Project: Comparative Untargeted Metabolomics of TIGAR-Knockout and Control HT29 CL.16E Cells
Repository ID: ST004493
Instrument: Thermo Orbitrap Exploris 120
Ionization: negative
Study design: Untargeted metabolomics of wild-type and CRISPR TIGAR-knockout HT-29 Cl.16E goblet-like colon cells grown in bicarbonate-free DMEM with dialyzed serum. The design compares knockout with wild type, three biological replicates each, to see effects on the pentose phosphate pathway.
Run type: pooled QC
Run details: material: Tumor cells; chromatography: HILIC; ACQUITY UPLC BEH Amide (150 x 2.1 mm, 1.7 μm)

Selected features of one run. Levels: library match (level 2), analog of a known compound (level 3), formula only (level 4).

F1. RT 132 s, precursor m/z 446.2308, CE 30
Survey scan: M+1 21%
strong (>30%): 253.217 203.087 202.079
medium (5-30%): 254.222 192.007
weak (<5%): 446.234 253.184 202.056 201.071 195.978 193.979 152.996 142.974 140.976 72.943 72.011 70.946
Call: Level 4: C21H38NO7P | [M-H]-.
Annotated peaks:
  446.234 C21H37NO7P- precursor
  253.217 C16H29O2- loss of C5H8NO5P
  192.007 C5H7NO5P-

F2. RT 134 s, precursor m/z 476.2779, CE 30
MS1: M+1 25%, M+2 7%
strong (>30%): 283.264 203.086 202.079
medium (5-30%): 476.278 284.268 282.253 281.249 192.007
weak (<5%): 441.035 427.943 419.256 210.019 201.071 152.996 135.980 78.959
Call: Tentative composition C23H43NO7P-.
Annotated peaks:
  476.278 C23H43NO7P- precursor
  283.264 C18H35O2- loss of C5H8NO5P
  281.249 C18H33O2- loss of C5H10NO5P
  192.007 C5H7NO5P-

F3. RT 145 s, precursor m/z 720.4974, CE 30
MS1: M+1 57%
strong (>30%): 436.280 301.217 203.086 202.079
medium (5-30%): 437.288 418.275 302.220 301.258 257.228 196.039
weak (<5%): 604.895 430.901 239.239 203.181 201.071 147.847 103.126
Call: C41H71NO7P-; most likely C41H72NO7P as [M-H]-. No structure assigned. Likely class: Glycerophospholipids.
Annotated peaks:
  301.217 C20H29O2-
  257.228 C19H29-
  196.039 C5H11NO5P-

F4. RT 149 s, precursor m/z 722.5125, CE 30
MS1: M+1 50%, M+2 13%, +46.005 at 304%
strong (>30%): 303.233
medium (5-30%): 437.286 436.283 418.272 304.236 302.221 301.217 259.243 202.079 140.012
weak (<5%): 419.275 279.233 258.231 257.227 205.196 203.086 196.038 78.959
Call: Level 3: C41H74NO7P | [M-H]- | PE O-36:5 or isomer. Compound class: ether phosphatidylethanolamine.
Annotated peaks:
  436.283 C21H43NO6P-
  418.272 C21H41NO5P-
  303.233 C20H31O2-
  259.243 C19H31-
  205.196 C15H25-
  196.038 C5H11NO5P-
  140.012 C2H7NO4P-
  78.959 O3P-

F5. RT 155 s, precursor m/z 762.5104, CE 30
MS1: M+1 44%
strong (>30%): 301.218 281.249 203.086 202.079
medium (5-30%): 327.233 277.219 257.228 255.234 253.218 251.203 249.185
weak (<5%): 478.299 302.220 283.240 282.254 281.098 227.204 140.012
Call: Level 3: PE 18:1_20:5 | C43H74NO8P | [M-H]-. Chain lengths come from the fragments; sn-positions and double-bond positions are open.
Annotated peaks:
  327.233 C22H31O2-
  301.218 C20H29O2-
  281.249 C18H33O2-
  257.228 C19H29-
  255.234 C16H31O2-
  253.218 C16H29O2-
  251.203 C16H27O2-
  249.185 C16H25O2-
  140.012 C2H7NO4P-

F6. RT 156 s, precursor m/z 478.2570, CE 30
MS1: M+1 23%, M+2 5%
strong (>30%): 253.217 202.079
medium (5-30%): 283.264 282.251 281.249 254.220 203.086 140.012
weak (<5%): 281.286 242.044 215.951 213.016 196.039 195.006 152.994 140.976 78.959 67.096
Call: C22H41NO8P-; most likely C22H42NO8P as [M-H]-. No structure assigned. Likely class: Glycerophospholipids.
Structure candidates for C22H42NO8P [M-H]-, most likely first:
  CCCCCCC=CCCCCCCCC(=O)OCC(COP(=O)(O)OCCN)OC=O (in silico): 0.09
  CCCCCCC=CCCCCCCCC(=O)OC(COC=O)COP(=O)(O)OCCN (in silico): 0.06
  not listed: 0.85
Annotated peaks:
  283.264 C18H35O2- loss of C4H6NO6P
  281.249 C18H33O2- loss of C4H8NO6P
  253.217 C16H29O2-
  140.012 C2H7NO4P-

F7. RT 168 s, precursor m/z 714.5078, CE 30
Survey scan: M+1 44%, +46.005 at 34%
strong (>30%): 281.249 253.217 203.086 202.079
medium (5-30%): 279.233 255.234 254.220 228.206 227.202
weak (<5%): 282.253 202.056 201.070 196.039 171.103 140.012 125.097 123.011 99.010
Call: phosphatidylethanolamine; PE 16:1_18:1; C39H74NO8P; [M-H]-. Chain lengths come from the fragments; sn-positions and double-bond positions are open.
Annotated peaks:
  281.249 C18H33O2-
  279.233 C18H31O2-
  253.217 C16H29O2-
  227.202 C14H27O2-

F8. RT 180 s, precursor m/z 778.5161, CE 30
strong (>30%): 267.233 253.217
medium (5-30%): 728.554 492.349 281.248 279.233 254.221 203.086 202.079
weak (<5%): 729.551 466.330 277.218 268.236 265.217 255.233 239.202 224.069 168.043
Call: Tentative composition C41H78ClNO8P-.
Annotated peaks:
  281.248 C18H33O2-
  279.233 C18H31O2-
  267.233 C17H31O2-
  253.217 C16H29O2-
  239.202 C15H27O2-

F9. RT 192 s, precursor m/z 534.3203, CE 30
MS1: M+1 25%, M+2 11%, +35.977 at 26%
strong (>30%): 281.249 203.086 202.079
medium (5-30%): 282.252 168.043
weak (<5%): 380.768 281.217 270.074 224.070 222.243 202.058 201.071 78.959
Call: Tentative composition C26H49NO8P-. Likely class: Glycerophospholipids.
Annotated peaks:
  281.249 C18H33O2-
  224.070 C7H15NO5P-
  168.043 C4H11NO4P-

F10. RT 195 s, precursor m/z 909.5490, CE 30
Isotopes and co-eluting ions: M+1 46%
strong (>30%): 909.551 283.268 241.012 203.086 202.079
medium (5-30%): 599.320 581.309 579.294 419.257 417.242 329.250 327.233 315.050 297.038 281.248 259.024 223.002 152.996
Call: [M-H]- of PI 18:1_22:5, C49H83O13P (rule-based lipid annotation).
Annotated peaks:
  909.551 C49H82O13P- precursor
  581.309 C27H50O11P-
  579.294 C27H48O11P-
  419.257 C21H40O6P-
  327.233 C22H31O2-
  315.050 C16H11O7-
  297.038 C9H14O9P-
  281.248 C18H33O2-
  259.024 C13H7O6-
  241.012 C6H10O8P-
  223.002 C6H8O7P-
  152.996 C3H6O5P-

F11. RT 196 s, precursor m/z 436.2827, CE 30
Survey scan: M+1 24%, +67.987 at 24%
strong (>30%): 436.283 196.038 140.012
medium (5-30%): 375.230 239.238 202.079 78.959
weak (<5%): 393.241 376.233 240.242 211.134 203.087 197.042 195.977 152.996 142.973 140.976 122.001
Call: Ion formula C21H43NO6P-; adduct and structure open. Likely class: Glycerophospholipids.
Annotated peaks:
  436.283 C21H43NO6P- precursor
  375.230 C19H36O5P- loss of C2H7NO
  239.238 C16H31O- loss of C5H12NO5P
  196.038 C5H11NO5P-
  152.996 C3H6O5P-
  140.012 C2H7NO4P-
  78.959 O3P-

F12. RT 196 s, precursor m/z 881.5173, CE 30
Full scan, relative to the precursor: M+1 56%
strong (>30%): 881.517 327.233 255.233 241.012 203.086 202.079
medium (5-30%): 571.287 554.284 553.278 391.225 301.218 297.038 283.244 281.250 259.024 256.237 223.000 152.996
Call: [M-H]- of PI 16:0_22:6, C47H79O13P (rule-based lipid annotation).
Annotated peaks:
  881.517 C47H78O13P- precursor
  571.287 C25H48O12P-
  553.278 C25H46O11P-
  391.225 C19H36O6P-
  327.233 C22H31O2-
  301.218 C20H29O2-
  297.038 C9H14O9P-
  283.244 C21H31-
  281.250 C18H33O2-
  259.024 C13H7O6-
  255.233 C16H31O2-
  241.012 C6H10O8P-
  223.000 C6H8O7P-
  152.996 C3H6O5P-

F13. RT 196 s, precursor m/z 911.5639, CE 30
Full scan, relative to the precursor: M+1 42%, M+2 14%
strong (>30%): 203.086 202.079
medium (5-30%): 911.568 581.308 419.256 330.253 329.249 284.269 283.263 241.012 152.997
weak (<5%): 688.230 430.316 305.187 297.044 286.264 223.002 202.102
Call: Lipid: PI 18:0_22:5 (C49H85O13P, [M-H]-). Chain lengths come from the fragments; sn-positions and double-bond positions are open.
Annotated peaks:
  911.568 C49H84O13P- precursor
  581.308 C27H50O11P-
  419.256 C21H40O6P-
  329.249 C22H33O2-
  283.263 C18H35O2-
  241.012 C6H10O8P-
  223.002 C6H8O7P-
  152.997 C3H6O5P-

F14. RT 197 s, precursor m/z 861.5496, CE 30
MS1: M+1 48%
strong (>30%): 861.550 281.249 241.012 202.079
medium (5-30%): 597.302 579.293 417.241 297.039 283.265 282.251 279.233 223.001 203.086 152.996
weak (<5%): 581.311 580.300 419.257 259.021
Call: Fragments are those of a phosphatidylinositol. Mass fits PI 18:1_18:1, C45H83O13P, as [M-H]-.
Annotated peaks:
  861.550 C45H82O13P- precursor
  579.293 C27H48O11P-
  417.241 C21H38O6P-
  283.265 C18H35O2-
  281.249 C18H33O2-
  279.233 C18H31O2-
  259.021 C6H12O9P-
  241.012 C6H10O8P-
  223.001 C6H8O7P-
  152.996 C3H6O5P-

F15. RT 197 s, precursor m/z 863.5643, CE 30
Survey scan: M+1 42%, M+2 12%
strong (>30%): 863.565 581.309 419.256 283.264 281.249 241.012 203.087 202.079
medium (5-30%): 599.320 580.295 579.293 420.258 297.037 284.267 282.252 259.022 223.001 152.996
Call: Level 3: PI 18:0_18:1 | C45H85O13P | [M-H]-.
Annotated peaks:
  863.565 C45H84O13P- precursor
  599.320 C27H52O12P-
  581.309 C27H50O11P-
  579.293 C27H48O11P-
  419.256 C21H40O6P-
  297.037 C9H14O9P-
  283.264 C18H35O2-
  281.249 C18H33O2-
  259.022 C6H12O9P-
  241.012 C6H10O8P-
  223.001 C6H8O7P-
  152.996 C3H6O5P-

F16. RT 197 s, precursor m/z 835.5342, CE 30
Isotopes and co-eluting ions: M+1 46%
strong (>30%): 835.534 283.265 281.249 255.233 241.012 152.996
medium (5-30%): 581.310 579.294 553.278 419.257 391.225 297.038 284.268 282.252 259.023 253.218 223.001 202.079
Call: PI 34:1, C43H81O13P, [M-H]-; phosphatidylinositol by its class-specific fragments.
Annotated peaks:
  835.534 C43H80O13P- precursor
  581.310 C27H50O11P-
  579.294 C27H48O11P-
  553.278 C25H46O11P-
  419.257 C21H40O6P-
  391.225 C19H36O6P-
  297.038 C9H14O9P-
  283.265 C18H35O2-
  281.249 C18H33O2-
  259.023 C6H12O9P-
  255.233 C16H31O2-
  253.218 C16H29O2-
  241.012 C6H10O8P-
  223.001 C6H8O7P-
  152.996 C3H6O5P-

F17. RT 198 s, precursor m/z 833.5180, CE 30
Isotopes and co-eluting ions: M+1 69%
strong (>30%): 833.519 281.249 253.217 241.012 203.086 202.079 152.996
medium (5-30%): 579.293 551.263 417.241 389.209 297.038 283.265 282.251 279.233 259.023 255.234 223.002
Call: PI 16:1_18:1, C43H79O13P, [M-H]-; phosphatidylinositol by its class-specific fragments.
Annotated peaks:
  833.519 C43H78O13P- precursor
  579.293 C27H48O11P-
  551.263 C25H44O11P-
  417.241 C21H38O6P-
  389.209 C19H34O6P-
  297.038 C9H14O9P-
  283.265 C18H35O2-
  281.249 C18H33O2-
  279.233 C18H31O2-
  259.023 C6H12O9P-
  255.234 C16H31O2-
  253.217 C16H29O2-
  241.012 C6H10O8P-
  223.002 C6H8O7P-
  152.996 C3H6O5P-

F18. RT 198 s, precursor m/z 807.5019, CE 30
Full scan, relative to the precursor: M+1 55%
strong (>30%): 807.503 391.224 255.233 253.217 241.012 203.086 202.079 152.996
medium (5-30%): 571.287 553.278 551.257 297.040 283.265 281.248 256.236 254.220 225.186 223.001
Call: phosphatidylinositol; PI 16:0_16:1; C41H77O13P; [M-H]-.
Annotated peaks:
  807.503 C41H76O13P- precursor
  571.287 C25H48O12P-
  553.278 C25H46O11P-
  391.224 C19H36O6P-
  297.040 C16H9O6-
  283.265 C18H35O2-
  281.248 C18H33O2-
  255.233 C16H31O2-
  253.217 C16H29O2-
  241.012 C6H10O8P-
  225.186 C14H25O2-
  223.001 C6H8O7P-
  152.996 C3H6O5P-

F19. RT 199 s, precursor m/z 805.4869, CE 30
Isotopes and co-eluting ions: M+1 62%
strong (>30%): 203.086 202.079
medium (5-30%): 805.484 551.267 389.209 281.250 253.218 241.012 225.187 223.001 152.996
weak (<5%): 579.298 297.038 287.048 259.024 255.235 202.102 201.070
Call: Fragments are those of a phosphatidylinositol. Mass fits PI 32:2, C41H75O13P, as [M-H]-.
Annotated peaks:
  805.484 C41H74O13P- precursor
  389.209 C19H34O6P-
  281.250 C18H33O2-
  259.024 C13H7O6-
  253.218 C16H29O2-
  241.012 C6H10O8P-
  223.001 C6H8O7P-
  152.996 C3H6O5P-

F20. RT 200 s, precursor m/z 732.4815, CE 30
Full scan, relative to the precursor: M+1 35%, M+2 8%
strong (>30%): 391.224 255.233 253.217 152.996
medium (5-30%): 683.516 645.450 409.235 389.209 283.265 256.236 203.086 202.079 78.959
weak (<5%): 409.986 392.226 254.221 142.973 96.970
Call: [M-H]- of PS 16:0_16:1, C38H72NO10P (rule-based lipid annotation).
Annotated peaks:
  645.450 C35H66O8P- loss of C3H5NO2
  409.235 C19H38O7P-
  391.224 C19H36O6P-
  389.209 C19H34O6P-
  283.265 C18H35O2-
  255.233 C16H31O2-
  253.217 C16H29O2-
  152.996 C3H6O5P-
  96.970 H2O4P-
  78.959 O3P-

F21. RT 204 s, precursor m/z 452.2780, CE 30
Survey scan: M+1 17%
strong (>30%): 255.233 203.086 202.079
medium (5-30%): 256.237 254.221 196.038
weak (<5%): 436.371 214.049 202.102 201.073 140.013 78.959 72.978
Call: Lipid: LPE 16:0 (C21H44NO7P, [M-H]-).
Annotated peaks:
  255.233 C16H31O2- loss of C5H12NO5P
  214.049 C5H13NO6P-
  196.038 C5H11NO5P-
  78.959 O3P-

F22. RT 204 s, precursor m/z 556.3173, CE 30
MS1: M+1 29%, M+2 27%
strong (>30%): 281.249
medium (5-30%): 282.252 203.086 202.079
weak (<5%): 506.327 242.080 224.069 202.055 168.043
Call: Lipid LPC 18:1 (C26H52NO7P, [M+Cl]-); chains and positions are not fixed.
Annotated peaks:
  281.249 C18H33O2-

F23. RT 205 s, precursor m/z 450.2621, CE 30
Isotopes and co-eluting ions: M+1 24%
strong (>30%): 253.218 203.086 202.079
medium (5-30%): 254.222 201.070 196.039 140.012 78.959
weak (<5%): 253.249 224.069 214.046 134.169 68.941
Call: Level 3: LPE 16:1 | C21H42NO7P | [M-H]-.
Annotated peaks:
  253.218 C16H29O2- loss of C5H12NO5P
  196.039 C5H11NO5P-
  140.012 C2H7NO4P-
  78.959 O3P-

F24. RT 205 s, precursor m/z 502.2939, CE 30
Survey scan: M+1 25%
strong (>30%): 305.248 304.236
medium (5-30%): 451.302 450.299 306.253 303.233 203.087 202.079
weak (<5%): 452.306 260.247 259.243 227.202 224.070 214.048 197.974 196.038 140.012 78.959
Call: Level 3: LPE 20:3 | C25H46NO7P | [M-H]-.
Annotated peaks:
  305.248 C20H33O2- loss of C5H12NO5P
  303.233 C20H31O2- loss of C5H14NO5P
  214.048 C5H13NO6P-

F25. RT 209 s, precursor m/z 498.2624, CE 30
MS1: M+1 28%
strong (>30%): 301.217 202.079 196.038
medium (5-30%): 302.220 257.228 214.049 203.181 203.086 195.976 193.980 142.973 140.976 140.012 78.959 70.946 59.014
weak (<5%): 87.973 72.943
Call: lysophosphatidylethanolamine; LPE 20:5; C25H42NO7P; [M-H]-.
Annotated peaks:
  301.217 C20H29O2- loss of C5H12NO5P
  257.228 C19H29-
  214.049 C5H13NO6P-
  203.181 C15H23-
  196.038 C5H11NO5P-
  140.012 C2H7NO4P-
  78.959 O3P-
  59.014 C2H3O2-

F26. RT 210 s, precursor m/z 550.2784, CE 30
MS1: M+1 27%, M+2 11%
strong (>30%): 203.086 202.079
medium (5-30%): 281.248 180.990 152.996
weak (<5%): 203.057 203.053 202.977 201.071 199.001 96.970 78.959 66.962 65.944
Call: Formula C25H46NO10P ([M-H]-), rings plus double bonds: 4. No structure assigned.
Annotated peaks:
  281.248 C18H33O2-
  180.990 C4H6O6P-
  152.996 C3H6O5P-

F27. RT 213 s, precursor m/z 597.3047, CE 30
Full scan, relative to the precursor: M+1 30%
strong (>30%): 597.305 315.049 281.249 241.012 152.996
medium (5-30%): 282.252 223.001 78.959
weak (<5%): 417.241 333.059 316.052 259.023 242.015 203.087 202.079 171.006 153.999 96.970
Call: LPI 18:1, C27H51O12P, [M-H]-; lysophosphatidylinositol by its class-specific fragments.
Annotated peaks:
  597.305 C27H50O12P- precursor
  417.241 C21H38O6P- loss of C6H12O6
  315.049 C9H16O10P-
  281.249 C18H33O2-
  241.012 C6H10O8P-
  223.001 C6H8O7P-
  171.006 C3H8O6P-
  152.996 C3H6O5P-
  78.959 O3P-

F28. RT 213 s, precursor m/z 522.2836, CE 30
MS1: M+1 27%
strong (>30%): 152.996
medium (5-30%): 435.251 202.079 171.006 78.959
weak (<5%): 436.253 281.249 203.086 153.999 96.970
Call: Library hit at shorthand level: LPS 18:1 | C24H46NO9P | [M-H]-. Compound class: lysophosphatidylserine.
Annotated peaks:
  435.251 C21H40O7P- loss of C3H5NO2
  171.006 C3H8O6P-
  152.996 C3H6O5P-
  96.970 H2O4P-
  78.959 O3P-

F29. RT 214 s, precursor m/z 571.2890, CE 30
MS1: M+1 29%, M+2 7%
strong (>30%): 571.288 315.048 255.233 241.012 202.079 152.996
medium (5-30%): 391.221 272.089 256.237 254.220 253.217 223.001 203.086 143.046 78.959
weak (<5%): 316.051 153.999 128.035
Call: Fragments are those of a lysophosphatidylinositol. Mass fits LPI 16:0, C25H49O12P, as [M-H]-.
Annotated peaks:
  571.288 C25H48O12P- precursor
  315.048 C9H16O10P-
  255.233 C16H31O2-
  253.217 C16H29O2-
  241.012 C6H10O8P-
  223.001 C6H8O7P-
  152.996 C3H6O5P-
  78.959 O3P-
